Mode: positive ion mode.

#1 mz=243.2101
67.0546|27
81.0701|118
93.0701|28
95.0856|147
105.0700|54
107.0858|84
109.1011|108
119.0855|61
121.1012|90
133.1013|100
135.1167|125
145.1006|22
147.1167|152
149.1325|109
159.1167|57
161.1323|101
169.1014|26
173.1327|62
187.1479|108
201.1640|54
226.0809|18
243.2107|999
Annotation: Ion formula C18H27+; adduct and structure open. Observed at 5.1 min.
Peak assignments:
- 243.2107 C18H27+ precursor
- 201.1640 C15H21+
- 187.1479 C14H19+
- 173.1327 C13H17+
- 161.1323 C12H17+
- 159.1167 C12H15+
- 149.1325 C11H17+
- 147.1167 C11H15+
- 145.1006 C11H13+
- 135.1167 C10H15+
- 133.1013 C10H13+
- 121.1012 C9H13+
- 119.0855 C9H11+
- 109.1011 C8H13+
- 107.0858 C8H11+
- 105.0700 C8H9+
- 95.0856 C7H11+
- 93.0701 C7H9+
- 81.0701 C6H9+
- 67.0546 C5H7+

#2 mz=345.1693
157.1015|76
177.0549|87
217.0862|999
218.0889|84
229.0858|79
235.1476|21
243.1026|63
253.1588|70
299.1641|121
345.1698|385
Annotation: Ion formula C20H25O5+; adduct and structure open. Class: Prenol lipids. Observed at 4.6 min.
Peak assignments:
- 345.1698 C20H25O5+ precursor
- 299.1641 C19H23O3+
- 253.1588 C18H21O+
- 243.1026 C15H15O3+
- 229.0858 C14H13O3+
- 217.0862 C13H13O3+
- 177.0549 C10H9O3+
- 157.1015 C12H13+

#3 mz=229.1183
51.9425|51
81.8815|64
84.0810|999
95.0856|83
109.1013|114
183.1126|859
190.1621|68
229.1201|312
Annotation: Tentative composition C10H17N2O4+. Class: Carboxylic acids and derivatives. Observed at 4.8 min.
Peak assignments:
- 229.1201 C10H17N2O4+ precursor
- 183.1126 C9H15N2O2+
- 109.1013 C8H13+
- 95.0856 C7H11+
- 84.0810 C5H10N+
Structure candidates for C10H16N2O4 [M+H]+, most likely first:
- 2-amino-6-{[(prop-2-yn-1-yloxy)carbonyl]amino}hexanoic acid, C#CCOC(=O)NCCCCC(N)C(=O)O: 0.11
- not listed: 0.89

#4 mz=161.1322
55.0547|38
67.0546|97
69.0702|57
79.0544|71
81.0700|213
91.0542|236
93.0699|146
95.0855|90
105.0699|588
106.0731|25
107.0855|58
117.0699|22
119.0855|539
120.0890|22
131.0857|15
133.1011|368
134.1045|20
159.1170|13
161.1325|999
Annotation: Ion formula C12H17+; adduct and structure open. May be an in-source fragment. Observed at 5.1 min.
Peak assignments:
- 161.1325 C12H17+ precursor
- 133.1011 C10H13+
- 119.0855 C9H11+
- 107.0855 C8H11+
- 105.0699 C8H9+
- 95.0855 C7H11+
- 93.0699 C7H9+
- 91.0542 C7H7+
- 81.0700 C6H9+
- 79.0544 C6H7+
- 69.0702 C5H9+
- 67.0546 C5H7+
- 55.0547 C4H7+

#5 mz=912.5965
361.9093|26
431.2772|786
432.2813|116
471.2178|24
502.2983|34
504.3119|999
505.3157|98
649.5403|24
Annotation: No annotation. Observed at 4.7 min.

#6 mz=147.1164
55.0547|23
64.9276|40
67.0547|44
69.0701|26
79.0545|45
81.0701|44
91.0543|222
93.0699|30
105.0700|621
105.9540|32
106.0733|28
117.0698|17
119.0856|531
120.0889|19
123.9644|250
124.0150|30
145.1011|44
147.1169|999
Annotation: Ion formula C11H15+; adduct and structure open. Observed at 5.1 min.
Peak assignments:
- 147.1169 C11H15+ precursor
- 119.0856 C9H11+
- 105.0700 C8H9+
- 93.0699 C7H9+
- 91.0543 C7H7+
- 81.0701 C6H9+
- 79.0545 C6H7+
- 69.0701 C5H9+
- 67.0547 C5H7+

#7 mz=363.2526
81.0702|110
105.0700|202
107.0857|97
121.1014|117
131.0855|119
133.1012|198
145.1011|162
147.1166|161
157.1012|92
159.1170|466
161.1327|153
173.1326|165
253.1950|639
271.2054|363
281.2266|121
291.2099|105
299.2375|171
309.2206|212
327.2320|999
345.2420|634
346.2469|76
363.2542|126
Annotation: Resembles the [M+H-H2O]+ spectrum of aphidicolin (CC1(CO)C(O)CCC2(C)C1CCC1CC3CC12CCC3(O)CO, m/z 321.2424); the precursor differs by +C2H2O. Ion formula C22H35O4+. The link is tentative. Observed at 4.7 min.
Peak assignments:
- 363.2542 C22H35O4+ precursor
- 345.2420 C22H33O3+
- 327.2320 C22H31O2+
- 309.2206 C22H29O+
- 299.2375 C21H31O+
- 173.1326 C13H17+
- 161.1327 C12H17+
- 159.1170 C12H15+
- 157.1012 C12H13+
- 147.1166 C11H15+
- 145.1011 C11H13+
- 133.1012 C10H13+
- 131.0855 C10H11+
- 121.1014 C9H13+
- 107.0857 C8H11+
- 105.0700 C8H9+
- 81.0702 C6H9+

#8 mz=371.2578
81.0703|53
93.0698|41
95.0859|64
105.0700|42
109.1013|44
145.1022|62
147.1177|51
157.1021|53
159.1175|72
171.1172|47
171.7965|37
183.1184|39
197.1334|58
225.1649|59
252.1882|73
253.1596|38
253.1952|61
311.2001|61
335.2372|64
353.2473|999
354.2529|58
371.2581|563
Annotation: C24H35O3+; most likely C24H38O5 as [M+H-2H2O]+. No structure assigned. Class: Steroids and steroid derivatives. Observed at 4.8 min.
Peak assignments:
- 371.2581 C24H35O3+ precursor
- 353.2473 C24H33O2+
- 335.2372 C24H31O+
- 311.2001 C21H27O2+
- 253.1952 C19H25+
- 225.1649 C17H21+
- 197.1334 C15H17+
- 171.1172 C13H15+
- 159.1175 C12H15+
- 157.1021 C12H13+
- 147.1177 C11H15+
- 145.1022 C11H13+
- 109.1013 C8H13+
- 105.0700 C8H9+
- 95.0859 C7H11+
- 93.0698 C7H9+
- 81.0703 C6H9+
Structure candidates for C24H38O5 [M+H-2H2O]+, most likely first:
- CC(CCC(=O)O)C1CCC2C3=C(CC(O)C21C)C1(C)CCC(O)CC1CC3O: 0.16
- not listed: 0.84

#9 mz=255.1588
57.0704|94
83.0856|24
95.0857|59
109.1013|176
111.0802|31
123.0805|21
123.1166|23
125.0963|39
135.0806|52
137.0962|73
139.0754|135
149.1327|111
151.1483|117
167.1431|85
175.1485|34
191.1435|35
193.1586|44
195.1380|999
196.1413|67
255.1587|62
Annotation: C14H23O4+; most likely C14H22O4 as [M+H]+. No structure assigned. Observed at 4.8 min.
Peak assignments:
- 255.1587 C14H23O4+ precursor
- 195.1380 C12H19O2+
- 193.1586 C13H21O+
- 167.1431 C11H19O+
- 151.1483 C11H19+
- 149.1327 C11H17+
- 139.0754 C8H11O2+
- 137.0962 C9H13O+
- 135.0806 C9H11O+
- 109.1013 C8H13+
- 95.0857 C7H11+
- 57.0704 C4H9+

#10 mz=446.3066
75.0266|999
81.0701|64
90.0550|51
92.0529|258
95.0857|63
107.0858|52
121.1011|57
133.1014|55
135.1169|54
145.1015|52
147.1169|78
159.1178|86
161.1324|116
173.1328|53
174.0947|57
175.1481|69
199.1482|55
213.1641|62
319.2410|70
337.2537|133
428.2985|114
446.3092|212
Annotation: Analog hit: Met-bMCA | CSCCC(NC(=O)CCC(C)C1CCC2C3C(O)C(O)C4CC(O)CCC4(C)C3CCC12C)C(=O)O | [M+H-2H2O]+ | delta -58.0055 | -C2H2O2. Ion formula C27H44NO2S+. The formula is firmer than the structure. Observed at 4.7 min.
Peak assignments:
- 446.3092 C27H44NO2S+ precursor
- 428.2985 C27H42NOS+
- 337.2537 C24H33O+
- 319.2410 C24H31+
- 213.1641 C16H21+
- 199.1482 C15H19+
- 175.1481 C13H19+
- 174.0947 C8H16NOS+
- 173.1328 C13H17+
- 161.1324 C12H17+
- 159.1178 C12H15+
- 147.1169 C11H15+
- 145.1015 C11H13+
- 135.1169 C10H15+
- 133.1014 C10H13+
- 121.1011 C9H13+
- 107.0858 C8H11+
- 95.0857 C7H11+
- 92.0529 C3H10NS+
- 81.0701 C6H9+
- 75.0266 C3H7S+

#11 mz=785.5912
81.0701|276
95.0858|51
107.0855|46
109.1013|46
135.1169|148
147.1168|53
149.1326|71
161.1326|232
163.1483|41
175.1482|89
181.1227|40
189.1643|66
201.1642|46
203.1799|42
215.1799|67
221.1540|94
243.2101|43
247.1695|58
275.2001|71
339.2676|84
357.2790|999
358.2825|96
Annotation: Ion formula C48H81O8+; adduct and structure open. Class: Steroids and steroid derivatives. Observed at 5.1 min.
Peak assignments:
- 357.2790 C24H37O2+
- 339.2676 C24H35O+
- 275.2001 C18H27O2+
- 247.1695 C16H23O2+
- 243.2101 C18H27+
- 221.1540 C14H21O2+
- 215.1799 C16H23+
- 203.1799 C15H23+
- 201.1642 C15H21+
- 189.1643 C14H21+
- 175.1482 C13H19+
- 163.1483 C12H19+
- 161.1326 C12H17+
- 149.1326 C11H17+
- 147.1168 C11H15+
- 135.1169 C10H15+
- 109.1013 C8H13+
- 107.0855 C8H11+
- 95.0858 C7H11+
- 81.0701 C6H9+
Structure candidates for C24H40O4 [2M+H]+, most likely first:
- Hyodeoxycholic acid, CC(CCC(=O)O)C1CCC2C3CC(O)C4CC(O)CCC4(C)C3CCC12C: 0.30
- ChenoDeoxyCholic acid, CC(CCC(=O)O)C1CCC2C3C(O)CC4CC(O)CCC4(C)C3CCC12C: 0.12
- CC(CCC(=O)O)C1CCC2C3CCC4CC(O)CCC4(C)C3C(O)CC12C: 0.04
- not listed: 0.54

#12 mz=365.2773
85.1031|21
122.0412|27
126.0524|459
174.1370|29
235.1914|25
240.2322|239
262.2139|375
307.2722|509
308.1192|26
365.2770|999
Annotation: Lauramidopropyl betaine, CCCCCCCCCCCC(=O)NCCC[N+](C)(C)CC(=O)[O-] or a close isomer (C19H38N2O3, [M+Na]+). Class: Carboxylic acids and derivatives. Observed at 4.9 min.
Peak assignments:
- 365.2770 C19H38N2NaO3+ precursor
- 307.2722 C17H36N2NaO+
- 262.2139 C15H29NNaO+
- 240.2322 C15H30NO+
- 126.0524 C4H9NNaO2+
Structure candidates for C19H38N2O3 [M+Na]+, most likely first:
- Lauramidopropyl betaine, CCCCCCCCCCCC(=O)NCCC[N+](C)(C)CC(=O)[O-]: 0.94
- not listed: 0.06

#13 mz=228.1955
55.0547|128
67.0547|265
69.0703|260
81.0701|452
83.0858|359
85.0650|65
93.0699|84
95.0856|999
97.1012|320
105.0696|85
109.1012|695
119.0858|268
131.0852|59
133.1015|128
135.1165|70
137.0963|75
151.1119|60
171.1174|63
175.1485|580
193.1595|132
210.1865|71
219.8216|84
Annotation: Ion formula C13H26NO2+; adduct and structure open. Observed at 4.7 min.
Peak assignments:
- 193.1595 C13H21O+
- 175.1485 C13H19+
- 151.1119 C10H15O+
- 135.1165 C10H15+
- 133.1015 C10H13+
- 119.0858 C9H11+
- 109.1012 C8H13+
- 105.0696 C8H9+
- 97.1012 C7H13+
- 95.0856 C7H11+
- 93.0699 C7H9+
- 85.0650 C5H9O+
- 83.0858 C6H11+
- 81.0701 C6H9+
- 69.0703 C5H9+
- 67.0547 C5H7+
- 55.0547 C4H7+

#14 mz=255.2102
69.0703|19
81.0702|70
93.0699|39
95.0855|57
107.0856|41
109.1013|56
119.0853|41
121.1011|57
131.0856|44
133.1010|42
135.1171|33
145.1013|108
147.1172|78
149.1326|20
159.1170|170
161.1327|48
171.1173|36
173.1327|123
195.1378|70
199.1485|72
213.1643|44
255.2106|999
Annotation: Ion formula C19H27+; adduct and structure open. Class: Steroids and steroid derivatives. Observed at 5.1 min.
Peak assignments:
- 255.2106 C19H27+ precursor
- 213.1643 C16H21+
- 199.1485 C15H19+
- 173.1327 C13H17+
- 171.1173 C13H15+
- 161.1327 C12H17+
- 159.1170 C12H15+
- 149.1326 C11H17+
- 147.1172 C11H15+
- 145.1013 C11H13+
- 135.1171 C10H15+
- 133.1010 C10H13+
- 131.0856 C10H11+
- 121.1011 C9H13+
- 119.0853 C9H11+
- 109.1013 C8H13+
- 107.0856 C8H11+
- 95.0855 C7H11+
- 93.0699 C7H9+
- 81.0702 C6H9+
- 69.0703 C5H9+

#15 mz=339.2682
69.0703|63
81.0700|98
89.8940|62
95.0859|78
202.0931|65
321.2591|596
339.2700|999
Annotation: Tentative composition C24H35O+. Observed at 5.0 min.
Peak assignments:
- 339.2700 C24H35O+ precursor
- 321.2591 C24H33+
- 95.0859 C7H11+
- 81.0700 C6H9+
- 69.0703 C5H9+

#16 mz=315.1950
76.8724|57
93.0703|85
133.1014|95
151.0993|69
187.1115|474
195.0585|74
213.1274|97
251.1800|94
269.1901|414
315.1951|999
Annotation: Ion formula C20H27O3+; adduct and structure open. Class: Prenol lipids. Observed at 5.0 min.
Peak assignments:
- 315.1951 C20H27O3+ precursor
- 269.1901 C19H25O+
- 251.1800 C19H23+
- 213.1274 C15H17O+
- 187.1115 C13H15O+
- 133.1014 C10H13+
- 93.0703 C7H9+

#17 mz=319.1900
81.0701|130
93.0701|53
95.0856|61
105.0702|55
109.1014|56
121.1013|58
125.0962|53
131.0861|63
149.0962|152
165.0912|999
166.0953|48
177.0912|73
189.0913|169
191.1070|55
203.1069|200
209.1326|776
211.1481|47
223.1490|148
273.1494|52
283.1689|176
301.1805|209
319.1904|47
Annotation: Ion formula C19H27O4+; adduct and structure open. Observed at 4.9 min.
Peak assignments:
- 319.1904 C19H27O4+ precursor
- 301.1805 C19H25O3+
- 283.1689 C19H23O2+
- 273.1494 C17H21O3+
- 223.1490 C17H19+
- 211.1481 C16H19+
- 209.1326 C16H17+
- 203.1069 C13H15O2+
- 191.1070 C12H15O2+
- 189.0913 C12H13O2+
- 177.0912 C11H13O2+
- 165.0912 C10H13O2+
- 149.0962 C10H13O+
- 131.0861 C10H11+
- 125.0962 C8H13O+
- 121.1013 C9H13+
- 109.1014 C8H13+
- 105.0702 C8H9+
- 95.0856 C7H11+
- 93.0701 C7H9+
- 81.0701 C6H9+

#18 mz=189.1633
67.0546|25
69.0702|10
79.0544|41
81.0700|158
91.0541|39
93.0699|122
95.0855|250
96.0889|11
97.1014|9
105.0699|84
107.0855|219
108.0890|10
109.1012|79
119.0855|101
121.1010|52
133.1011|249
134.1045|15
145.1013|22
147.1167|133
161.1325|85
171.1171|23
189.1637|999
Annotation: Ion formula C14H21+; adduct and structure open. Observed at 5.1 min.
Peak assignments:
- 189.1637 C14H21+ precursor
- 161.1325 C12H17+
- 147.1167 C11H15+
- 145.1013 C11H13+
- 133.1011 C10H13+
- 121.1010 C9H13+
- 119.0855 C9H11+
- 109.1012 C8H13+
- 107.0855 C8H11+
- 105.0699 C8H9+
- 95.0855 C7H11+
- 93.0699 C7H9+
- 91.0541 C7H7+
- 81.0700 C6H9+
- 79.0544 C6H7+
- 67.0546 C5H7+

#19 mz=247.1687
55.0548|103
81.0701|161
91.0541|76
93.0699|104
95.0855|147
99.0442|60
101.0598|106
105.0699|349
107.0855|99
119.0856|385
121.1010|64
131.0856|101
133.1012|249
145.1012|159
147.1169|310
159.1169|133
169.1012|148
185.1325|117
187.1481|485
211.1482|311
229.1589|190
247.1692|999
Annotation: Ion formula C16H23O2+; adduct and structure open. Observed at 5.1 min.
Peak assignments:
- 247.1692 C16H23O2+ precursor
- 229.1589 C16H21O+
- 211.1482 C16H19+
- 187.1481 C14H19+
- 185.1325 C14H17+
- 169.1012 C13H13+
- 159.1169 C12H15+
- 147.1169 C11H15+
- 145.1012 C11H13+
- 133.1012 C10H13+
- 131.0856 C10H11+
- 121.1010 C9H13+
- 119.0856 C9H11+
- 107.0855 C8H11+
- 105.0699 C8H9+
- 101.0598 C5H9O2+
- 99.0442 C5H7O2+
- 95.0855 C7H11+
- 93.0699 C7H9+
- 91.0541 C7H7+
- 81.0701 C6H9+
- 55.0548 C4H7+

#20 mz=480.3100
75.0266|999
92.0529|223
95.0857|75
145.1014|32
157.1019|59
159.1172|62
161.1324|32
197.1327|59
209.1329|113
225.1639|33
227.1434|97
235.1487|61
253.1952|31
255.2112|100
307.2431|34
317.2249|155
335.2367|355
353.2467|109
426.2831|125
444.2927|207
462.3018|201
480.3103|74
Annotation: C27H46NO4S+; most likely C27H45NO4S as [M+H]+. No structure assigned. Class: Steroids and steroid derivatives. Observed at 4.8 min.
Peak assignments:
- 480.3103 C27H46NO4S+ precursor
- 462.3018 C27H44NO3S+
- 444.2927 C27H42NO2S+
- 426.2831 C27H40NOS+
- 353.2467 C24H33O2+
- 335.2367 C24H31O+
- 317.2249 C24H29+
- 255.2112 C19H27+
- 235.1487 C18H19+
- 227.1434 C16H19O+
- 209.1329 C16H17+
- 197.1327 C15H17+
- 159.1172 C12H15+
- 157.1019 C12H13+
- 95.0857 C7H11+
- 92.0529 C3H10NS+
- 75.0266 C3H7S+
Structure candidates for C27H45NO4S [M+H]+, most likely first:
- CSCCNC(=O)CCC(C)C1CCC2C3C(O)CC4CC(O)CCC4(C)C3CC(=O)C12C (in silico): 0.14
- not listed: 0.86

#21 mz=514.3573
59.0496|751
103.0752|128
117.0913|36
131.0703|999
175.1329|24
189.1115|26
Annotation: C24H52NO10+; most likely C24H48O10 as [M+NH4]+. No structure assigned. Observed at 4.6 min.
Peak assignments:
- 131.0703 C6H11O3+
- 103.0752 C5H11O2+
- 59.0496 C3H7O+
Structure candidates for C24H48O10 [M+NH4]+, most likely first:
- CC(O)COC(C)COC(C)COC(C)COC(C)COC(C)COC(C)COC(C)C(=O)O (in silico): 0.16
- CC(O)COC(C)COC(C)COC(C)C(=O)OC(C)COC(C)COC(C)COC(C)CO: 0.08
- CC(O)COC(C)COC(C)COC(C)COC(C)COC(C)COC(C)COCCC(=O)O: 0.04
- not listed: 0.72

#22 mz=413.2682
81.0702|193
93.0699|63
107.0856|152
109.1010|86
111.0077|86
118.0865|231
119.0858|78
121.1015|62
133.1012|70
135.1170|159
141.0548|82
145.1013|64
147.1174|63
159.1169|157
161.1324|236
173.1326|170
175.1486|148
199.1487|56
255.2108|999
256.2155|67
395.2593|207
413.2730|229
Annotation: Ion formula C26H37O4+; adduct and structure open. Class: Steroids and steroid derivatives. Observed at 4.9 min.
Peak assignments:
- 413.2730 C26H37O4+ precursor
- 395.2593 C26H35O3+
- 255.2108 C19H27+
- 199.1487 C15H19+
- 175.1486 C13H19+
- 173.1326 C13H17+
- 161.1324 C12H17+
- 159.1169 C12H15+
- 147.1174 C11H15+
- 145.1013 C11H13+
- 141.0548 C7H9O3+
- 135.1170 C10H15+
- 133.1012 C10H13+
- 121.1015 C9H13+
- 119.0858 C9H11+
- 111.0077 C5H3O3+
- 109.1010 C8H13+
- 107.0856 C8H11+
- 93.0699 C7H9+
- 81.0702 C6H9+

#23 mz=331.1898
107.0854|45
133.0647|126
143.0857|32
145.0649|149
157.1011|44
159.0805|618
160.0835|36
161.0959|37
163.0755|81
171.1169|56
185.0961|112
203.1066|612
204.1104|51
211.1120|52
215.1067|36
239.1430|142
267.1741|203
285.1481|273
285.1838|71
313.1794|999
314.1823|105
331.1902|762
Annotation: Ion formula C20H27O4+; adduct and structure open. Class: Prenol lipids. Observed at 4.6 min.
Peak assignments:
- 331.1902 C20H27O4+ precursor
- 313.1794 C20H25O3+
- 285.1838 C19H25O2+
- 285.1481 C18H21O3+
- 267.1741 C19H23O+
- 239.1430 C17H19O+
- 211.1120 C15H15O+
- 203.1066 C13H15O2+
- 185.0961 C13H13O+
- 171.1169 C13H15+
- 163.0755 C10H11O2+
- 159.0805 C11H11O+
- 157.1011 C12H13+
- 145.0649 C10H9O+
- 133.0647 C9H9O+
- 107.0854 C8H11+

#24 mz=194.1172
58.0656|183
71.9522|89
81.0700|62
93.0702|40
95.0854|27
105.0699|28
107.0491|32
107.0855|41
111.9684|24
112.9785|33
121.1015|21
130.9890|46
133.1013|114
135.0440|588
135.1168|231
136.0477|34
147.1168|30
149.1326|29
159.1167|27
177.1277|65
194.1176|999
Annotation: Ion formula C11H16NO2+; adduct and structure open. Observed at 5.1 min.
Peak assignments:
- 194.1176 C11H16NO2+ precursor
- 135.1168 C10H15+
- 135.0440 C8H7O2+
- 133.1013 C10H13+
- 107.0855 C8H11+
- 107.0491 C7H7O+
- 105.0699 C8H9+
- 95.0854 C7H11+
- 93.0702 C7H9+
- 81.0700 C6H9+
- 58.0656 C3H8N+
Structure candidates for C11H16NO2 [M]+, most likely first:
- (4-carboxyphenyl)methyl-trimethylazanium, C[N+](C)(C)Cc1ccc(C(=O)O)cc1: 0.30
- not listed: 0.70

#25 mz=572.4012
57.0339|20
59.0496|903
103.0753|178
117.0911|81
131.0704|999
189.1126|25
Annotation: C27H58NO11+; most likely C27H54O11 as [M+NH4]+. No structure assigned. Observed at 4.9 min.
Peak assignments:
- 131.0704 C6H11O3+
- 117.0911 C6H13O2+
- 103.0753 C5H11O2+
- 59.0496 C3H7O+
Structure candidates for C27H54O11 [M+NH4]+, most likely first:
- CC(O)COC(C)COC(C)COC(C)COC(C)COC(C)COC(C)COC(C)COC(C)C(=O)O (in silico): 0.10
- CC(O)COC(C)COC(C)COC(C)C(=O)OC(C)COC(C)COC(C)COC(C)COC(C)CO: 0.08
- CC(O)COC(C)COC(C)COC(C)COC(C)COC(C)COC(C)COC(C)COCCC(=O)O: 0.07
- not listed: 0.75

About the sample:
Source: Rattus norvegicus
Instrument: Q Exactive
Preparation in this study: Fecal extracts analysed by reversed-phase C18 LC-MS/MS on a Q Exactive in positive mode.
Material: feces
Treatment: control diet
Dataset: ONR Primary - Rat - fecal
Accession: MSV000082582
